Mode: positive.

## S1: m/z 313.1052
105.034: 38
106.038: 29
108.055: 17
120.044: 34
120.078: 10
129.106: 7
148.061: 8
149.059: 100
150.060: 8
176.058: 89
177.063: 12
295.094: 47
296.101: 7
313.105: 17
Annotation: Best structure, with high confidence: Pteroic acid, Nc1nc(O)c2nc(CNc3ccc(C(=O)O)cc3)cnc2n1 (C14H12N6O3, [M+H]+). Class: Pteridines and derivatives. (p = 0.96). tR 2.7 min.
Structure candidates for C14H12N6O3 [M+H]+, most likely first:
  Pteroic acid, Nc1nc(O)c2nc(CNc3ccc(C(=O)O)cc3)cnc2n1 (0.96)
  not listed (0.04)
Peaks:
  m/z 105.034 C7H5O+ benzoyl
  m/z 108.055 C5H6N3+
  m/z 120.044 C7H6NO+ (C7H7N5O2 lost)
  m/z 148.061 C6H6N5+ (C8H7NO3 lost)
  m/z 149.059 C9H9O2+ (C5H4N6O lost)
  m/z 176.058 C9H8N2O2+•
  m/z 295.094 C14H11N6O2+ (H2O lost)
  m/z 313.105 C14H13N6O3+ precursor

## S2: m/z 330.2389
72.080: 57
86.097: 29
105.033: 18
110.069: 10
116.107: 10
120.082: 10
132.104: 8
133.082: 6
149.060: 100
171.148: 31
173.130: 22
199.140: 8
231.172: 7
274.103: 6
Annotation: Likely formula C16H31N3O4 ([M+H]+, ion C16H32N3O4+). (p = 0.93). tR 2.9 min.
Structure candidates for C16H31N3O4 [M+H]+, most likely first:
  Val-Val-Ile, CCC(C)C(NC(=O)C(NC(=O)C(N)C(C)C)C(C)C)C(=O)O (0.07)
  Val-Val-Leu, CC(C)CC(NC(=O)C(NC(=O)C(N)C(C)C)C(C)C)C(=O)O (0.05)
  not listed (0.88)
Peaks:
  m/z 72.080 C4H10N+
  m/z 86.097 C5H12N+
  m/z 105.033 C7H5O+
  m/z 116.107 C6H14NO+
  m/z 149.060 C9H9O2+ (C7H23N3O2 lost)
  m/z 171.148 C9H19N2O+ (C7H13NO3 lost)

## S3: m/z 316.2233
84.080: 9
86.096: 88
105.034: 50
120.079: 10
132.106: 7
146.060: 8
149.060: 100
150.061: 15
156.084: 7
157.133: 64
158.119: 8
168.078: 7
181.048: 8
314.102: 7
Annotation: Likely formula C15H29N3O4 ([M+H]+, ion C15H30N3O4+). (p = 0.93). tR 3.0 min.
Structure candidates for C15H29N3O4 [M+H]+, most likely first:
  Ala-Leu-Leu, CC(C)CC(NC(=O)C(CC(C)C)NC(=O)C(C)N)C(=O)O (0.12)
  Ala-Leu-Ile, CCC(C)C(NC(=O)C(CC(C)C)NC(=O)C(C)N)C(=O)O (0.05)
  Ala-Ile-Ile, CCC(C)C(NC(=O)C(NC(=O)C(C)N)C(C)CC)C(=O)O (0.04)
  Ala-Ile-Leu, CCC(C)C(NC(=O)C(C)N)C(=O)NC(CC(C)C)C(=O)O (0.04)
  not listed (0.75)
Peaks:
  m/z 84.080 C5H10N+
  m/z 86.096 C5H12N+
  m/z 105.034 C7H5O+
  m/z 146.060 C9H8NO+ (C6H22N2O3 lost)
  m/z 149.060 C9H9O2+ (C6H21N3O2 lost)
  m/z 157.133 C8H17N2O+ (C7H13NO3 lost)

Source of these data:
Species: Homo sapiens
Mass spectrometer: maXis
Preparation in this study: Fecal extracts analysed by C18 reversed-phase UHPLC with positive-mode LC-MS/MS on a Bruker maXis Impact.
Material: feces
Treatment: ketone supplementation with ketogenic diet
Method: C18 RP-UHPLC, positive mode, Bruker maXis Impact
Time: post supplementation
Data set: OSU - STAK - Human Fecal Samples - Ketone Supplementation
